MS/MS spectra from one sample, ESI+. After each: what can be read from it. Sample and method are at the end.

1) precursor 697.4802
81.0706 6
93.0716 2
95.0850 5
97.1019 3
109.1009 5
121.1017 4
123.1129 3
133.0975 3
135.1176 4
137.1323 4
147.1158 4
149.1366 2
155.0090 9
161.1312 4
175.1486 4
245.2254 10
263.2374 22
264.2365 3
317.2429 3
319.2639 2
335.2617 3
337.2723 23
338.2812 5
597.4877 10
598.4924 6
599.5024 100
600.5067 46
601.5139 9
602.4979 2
Ion C39H70O8P+, likely [M+H]+ of C39H69O8P; structure open. Class: Glycerophospholipids. Observed at 11.5 min.
Peak formulas, by exact mass: 599.5024: C39H67O4+ loss of H3PO4; 597.4877: C39H65O4+ loss of H5O4P; 337.2723: C21H37O3+; 263.2374: C18H31O+; 245.2254: C18H29+; 135.1176: C10H15+; 109.1009: C8H13+; 95.0850: C7H11+; 81.0706: C6H9+

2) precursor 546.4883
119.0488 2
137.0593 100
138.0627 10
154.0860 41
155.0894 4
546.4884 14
C35H63NO3, [M+H]+, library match (level 2). SMILES CCCCCCCCCCCCCCCCCCCCCCCCCCC(=O)NCCc1ccc(O)c(O)c1 Chain isomers are possible. Observed at 11.3 min.
Peak formulas, by exact mass: 546.4884: C35H64NO3+ precursor; 154.0860: C8H12NO2+; 137.0593: C8H9O2+; 119.0488: C8H7O+

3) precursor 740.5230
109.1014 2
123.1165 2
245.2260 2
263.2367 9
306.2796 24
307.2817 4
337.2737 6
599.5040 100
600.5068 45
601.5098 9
[M+H]+ of PE 36:4, C41H74NO8P (rule-based lipid annotation). Observed at 11.3 min.
Peak formulas, by exact mass: 599.5040: C39H67O4+; 337.2737: C21H37O3+; 306.2796: C20H36NO+; 263.2367: C18H31O+

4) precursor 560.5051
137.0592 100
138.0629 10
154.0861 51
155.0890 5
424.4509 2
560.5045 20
Level 2: C36H65NO3 | [M+H]+ | CCCCCCCCCCCCCCCCCCCCCCCCCCCC(=O)NCCc1ccc(O)c(O)c1 Branching and double-bond position are not determined by this spectrum. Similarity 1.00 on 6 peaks. Observed at 11.6 min.
Peak formulas, by exact mass: 560.5045: C36H66NO3+ precursor; 424.4509: C28H58NO+; 154.0861: C8H12NO2+; 137.0592: C8H9O2+

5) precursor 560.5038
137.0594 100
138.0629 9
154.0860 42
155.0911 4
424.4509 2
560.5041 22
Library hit: CCCCCCCCCCCCCCCCCCCCCCCCCCCC(=O)NCCc1ccc(O)c(O)c1; C36H65NO3; [M+H]+. The spectrum does not place double bonds or branches. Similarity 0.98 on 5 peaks. Observed at 11.6 min.
Peak formulas, by exact mass: 560.5041: C36H66NO3+ precursor; 424.4509: C28H58NO+; 154.0860: C8H12NO2+; 137.0594: C8H9O2+

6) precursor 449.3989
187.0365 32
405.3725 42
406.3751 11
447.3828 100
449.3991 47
Unknown. Observed at 10.7 min.

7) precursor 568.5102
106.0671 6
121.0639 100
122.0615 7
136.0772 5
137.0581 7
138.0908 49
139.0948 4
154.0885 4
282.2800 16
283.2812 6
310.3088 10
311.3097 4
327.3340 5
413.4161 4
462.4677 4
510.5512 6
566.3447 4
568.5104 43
Not annotated. Observed at 11.4 min.

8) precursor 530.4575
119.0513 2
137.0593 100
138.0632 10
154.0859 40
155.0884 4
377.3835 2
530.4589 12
FA 26:1 amide of dopamine, C34H59NO3, [M+H]+ (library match). Belongs to N-acyl amide. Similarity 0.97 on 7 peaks. Observed at 10.6 min.
Peak formulas, by exact mass: 530.4589: C34H60NO3+ precursor; 154.0859: C8H12NO2+; 137.0593: C8H9O2+

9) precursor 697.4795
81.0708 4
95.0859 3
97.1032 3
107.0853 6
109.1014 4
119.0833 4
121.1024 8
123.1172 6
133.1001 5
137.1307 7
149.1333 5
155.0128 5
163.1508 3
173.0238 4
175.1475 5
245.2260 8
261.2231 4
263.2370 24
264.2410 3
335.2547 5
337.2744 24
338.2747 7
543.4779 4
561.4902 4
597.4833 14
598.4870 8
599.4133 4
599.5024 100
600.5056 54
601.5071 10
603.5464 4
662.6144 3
Ion C39H70O8P+, likely [M+H]+ of C39H69O8P; structure open. Class: Glycerophospholipids. Observed at 11.5 min.
Peak formulas, by exact mass: 599.5024: C39H67O4+ loss of H3PO4; 543.4779: C36H63O3+; 337.2744: C21H37O3+; 263.2370: C18H31O+; 245.2260: C18H29+; 175.1475: C13H19+; 133.1001: C10H13+; 123.1172: C9H15+; 107.0853: C8H11+

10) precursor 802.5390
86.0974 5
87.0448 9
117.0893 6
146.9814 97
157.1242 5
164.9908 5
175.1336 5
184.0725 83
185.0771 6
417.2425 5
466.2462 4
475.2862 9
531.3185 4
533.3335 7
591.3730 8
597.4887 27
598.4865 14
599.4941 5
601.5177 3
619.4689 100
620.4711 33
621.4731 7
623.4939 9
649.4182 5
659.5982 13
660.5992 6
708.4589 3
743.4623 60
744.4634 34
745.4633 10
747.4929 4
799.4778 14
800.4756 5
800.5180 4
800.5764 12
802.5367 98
Ion C44H78NNaO8P+, likely [M+Na]+ of C44H78NO8P; structure open. Class: Glycerophospholipids. Observed at 10.6 min.
Peak formulas, by exact mass: 802.5367: C44H78NNaO8P+ precursor; 743.4623: C41H69NaO8P+ loss of C3H9N; 649.4182: C35H63NaO7P+; 597.4887: C39H65O4+; 417.2425: C28H33O3+; 175.1336: C9H19O3+; 146.9814: C2H5NaO4P+; 87.0448: C4H7O2+

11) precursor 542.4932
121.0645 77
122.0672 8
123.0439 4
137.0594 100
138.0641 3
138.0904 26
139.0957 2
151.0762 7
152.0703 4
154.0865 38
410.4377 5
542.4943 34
Ion C36H64NO2+, likely [M+H]+ of C36H63NO2; structure open. Observed at 11.4 min.
Peak formulas, by exact mass: 542.4943: C36H64NO2+ precursor; 154.0865: C8H12NO2+; 138.0904: C8H12NO+; 137.0594: C8H9O2+; 121.0645: C8H9O+

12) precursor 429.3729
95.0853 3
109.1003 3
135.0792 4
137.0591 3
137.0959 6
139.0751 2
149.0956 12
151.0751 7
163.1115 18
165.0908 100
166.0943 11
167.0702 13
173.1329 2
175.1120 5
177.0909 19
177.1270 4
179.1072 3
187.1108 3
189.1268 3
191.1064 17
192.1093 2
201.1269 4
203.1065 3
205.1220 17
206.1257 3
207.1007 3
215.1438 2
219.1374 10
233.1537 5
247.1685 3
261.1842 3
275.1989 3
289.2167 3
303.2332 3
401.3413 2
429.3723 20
Composition C29H49O2+; not identified further. Class: Prenol lipids. Observed at 10.7 min.
Peak formulas, by exact mass: 429.3723: C29H49O2+ precursor; 233.1537: C15H21O2+; 219.1374: C14H19O2+; 205.1220: C13H17O2+; 191.1064: C12H15O2+; 177.0909: C11H13O2+; 175.1120: C12H15O+; 165.0908: C10H13O2+; 163.1115: C11H15O+; 151.0751: C9H11O2+; 149.0956: C10H13O+; 137.0959: C9H13O+

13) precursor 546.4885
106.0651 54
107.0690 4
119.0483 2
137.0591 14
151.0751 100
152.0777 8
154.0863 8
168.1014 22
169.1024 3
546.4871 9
Composition C35H64NO3+; not identified further. Class: Phenols. Observed at 11.5 min.
Peak formulas, by exact mass: 546.4871: C35H64NO3+ precursor; 168.1014: C9H14NO2+; 154.0863: C8H12NO2+; 151.0751: C9H11O2+; 137.0591: C8H9O2+; 106.0651: C7H8N+

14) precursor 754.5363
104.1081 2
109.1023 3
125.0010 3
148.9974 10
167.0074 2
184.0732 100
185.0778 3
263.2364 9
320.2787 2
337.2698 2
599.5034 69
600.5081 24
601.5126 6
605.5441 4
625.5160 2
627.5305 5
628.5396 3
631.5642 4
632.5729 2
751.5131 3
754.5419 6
Level 3: PC 34:4 | C42H76NO8P | [M+H]+. Observed at 11.4 min.
Peak formulas, by exact mass: 754.5419: C42H77NO8P+ precursor; 599.5034: C39H67O4+; 263.2364: C18H31O+; 184.0732: C5H15NO4P+

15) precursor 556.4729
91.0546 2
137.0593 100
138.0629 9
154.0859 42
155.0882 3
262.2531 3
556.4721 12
[M+H]+ of FA 28:2 amide of dopamine, C36H61NO3; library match, given at the level the spectrum supports. Class: N-acyl amide. Observed at 10.6 min.
Peak formulas, by exact mass: 556.4721: C36H62NO3+ precursor; 262.2531: C18H32N+; 154.0859: C8H12NO2+; 137.0593: C8H9O2+; 91.0546: C7H7+

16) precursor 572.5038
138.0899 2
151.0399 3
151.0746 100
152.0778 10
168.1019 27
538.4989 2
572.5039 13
Composition C37H66NO3+; not identified further. Observed at 11.5 min.
Peak formulas, by exact mass: 572.5039: C37H66NO3+ precursor; 168.1019: C9H14NO2+; 151.0746: C9H11O2+

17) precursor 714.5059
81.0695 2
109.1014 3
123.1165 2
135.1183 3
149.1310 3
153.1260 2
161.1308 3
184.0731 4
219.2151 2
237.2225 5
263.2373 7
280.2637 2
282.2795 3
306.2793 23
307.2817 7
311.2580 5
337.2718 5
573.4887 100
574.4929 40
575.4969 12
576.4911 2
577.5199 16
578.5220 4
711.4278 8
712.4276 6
Lipid: PE 34:3 (C39H72NO8P, [M+H]+). Observed at 10.6 min.
Peak formulas, by exact mass: 577.5199: C37H69O4+; 573.4887: C37H65O4+; 311.2580: C19H35O3+; 306.2793: C20H36NO+; 263.2373: C18H31O+

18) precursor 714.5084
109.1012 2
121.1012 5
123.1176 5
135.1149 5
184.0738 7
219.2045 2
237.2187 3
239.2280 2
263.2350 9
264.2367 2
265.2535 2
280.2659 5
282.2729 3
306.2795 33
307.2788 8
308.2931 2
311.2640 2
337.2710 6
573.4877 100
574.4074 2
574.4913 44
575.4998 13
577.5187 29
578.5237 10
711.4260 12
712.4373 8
Composition C39H73NO8P+; not identified further. Class: Glycerophospholipids. Observed at 10.7 min.
Peak formulas, by exact mass: 577.5187: C37H69O4+; 573.4877: C37H65O4+; 306.2795: C20H36NO+; 184.0738: C5H15NO4P+; 123.1176: C9H15+; 121.1012: C9H13+

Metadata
Source given for the study: food metagenome
Instrument: maXis
Study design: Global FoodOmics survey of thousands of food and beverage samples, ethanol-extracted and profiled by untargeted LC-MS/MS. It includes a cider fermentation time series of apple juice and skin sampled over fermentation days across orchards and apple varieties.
Run details: method: C18 reverse phase, positive ESI, maXis Impact HD; material: food; extract: ethanol-water
Title: GFOP - Food - Plate1-26;28
Accession: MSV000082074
